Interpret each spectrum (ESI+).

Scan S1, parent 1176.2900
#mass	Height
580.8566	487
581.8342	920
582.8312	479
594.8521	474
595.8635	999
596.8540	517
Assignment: No confident match or formula. tR 70.4 min.

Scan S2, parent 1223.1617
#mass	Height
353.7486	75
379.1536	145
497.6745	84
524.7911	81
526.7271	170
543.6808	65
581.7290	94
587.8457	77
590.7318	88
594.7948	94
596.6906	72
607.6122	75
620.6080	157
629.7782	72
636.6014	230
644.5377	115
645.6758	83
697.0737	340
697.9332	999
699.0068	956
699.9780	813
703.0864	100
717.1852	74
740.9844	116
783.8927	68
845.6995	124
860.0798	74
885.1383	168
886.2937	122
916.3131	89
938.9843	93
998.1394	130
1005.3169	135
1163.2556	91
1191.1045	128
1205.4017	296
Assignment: Unknown. tR 66.2 min.

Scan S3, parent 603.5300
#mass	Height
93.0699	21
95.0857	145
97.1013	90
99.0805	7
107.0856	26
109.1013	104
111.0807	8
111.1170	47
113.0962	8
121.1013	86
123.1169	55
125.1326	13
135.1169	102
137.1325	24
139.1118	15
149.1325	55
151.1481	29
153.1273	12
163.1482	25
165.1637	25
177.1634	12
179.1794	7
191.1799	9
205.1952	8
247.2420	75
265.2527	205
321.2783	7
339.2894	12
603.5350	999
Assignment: The ion is C39H71O4+. Likely class: Glycerolipids. (p = 1.00). tR 72.2 min.
Peak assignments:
  93.0699 C7H9+
  95.0857 C7H11+
  97.1013 C7H13+
  107.0856 C8H11+
  109.1013 C8H13+
  111.0807 C7H11O+
  111.1170 C8H15+
  121.1013 C9H13+
  123.1169 C9H15+
  125.1326 C9H17+
  135.1169 C10H15+
  137.1325 C10H17+
  139.1118 C9H15O+
  149.1325 C11H17+
  151.1481 C11H19+
  153.1273 C10H17O+
  163.1482 C12H19+
  165.1637 C12H21+
  177.1634 C13H21+
  191.1799 C14H23+
  247.2420 C18H31+
  265.2527 C18H33O+
  339.2894 C21H39O3+
  603.5350 precursor

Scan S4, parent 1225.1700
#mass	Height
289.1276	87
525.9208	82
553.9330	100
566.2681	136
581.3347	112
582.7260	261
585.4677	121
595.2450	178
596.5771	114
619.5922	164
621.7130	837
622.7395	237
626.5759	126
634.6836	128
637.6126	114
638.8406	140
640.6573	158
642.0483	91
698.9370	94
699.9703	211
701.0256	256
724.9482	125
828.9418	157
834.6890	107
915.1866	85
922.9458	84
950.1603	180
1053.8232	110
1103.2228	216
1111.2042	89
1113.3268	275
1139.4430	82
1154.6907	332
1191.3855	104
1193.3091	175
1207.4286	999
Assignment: No annotation. tR 66.3 min.

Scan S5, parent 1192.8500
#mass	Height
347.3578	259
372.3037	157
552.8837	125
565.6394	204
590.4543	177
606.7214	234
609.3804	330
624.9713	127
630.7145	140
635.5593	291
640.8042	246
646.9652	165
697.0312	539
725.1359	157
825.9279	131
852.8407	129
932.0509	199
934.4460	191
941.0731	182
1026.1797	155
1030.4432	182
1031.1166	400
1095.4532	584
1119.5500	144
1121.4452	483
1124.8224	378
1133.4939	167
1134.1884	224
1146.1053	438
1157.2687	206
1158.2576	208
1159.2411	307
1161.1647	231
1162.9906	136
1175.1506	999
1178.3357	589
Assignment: No annotation. tR 64.1 min.

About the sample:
Organism: Homo sapiens
Instrument: LTQ Orbitrap Velos
Sample metadata: material: primary human airway epithelial cells; treatment: mock infection; time: 24 h; method: lipidomics LC-MS/MS positive mode, HSS T3 column, LTQ Orbitrap Velos
Study: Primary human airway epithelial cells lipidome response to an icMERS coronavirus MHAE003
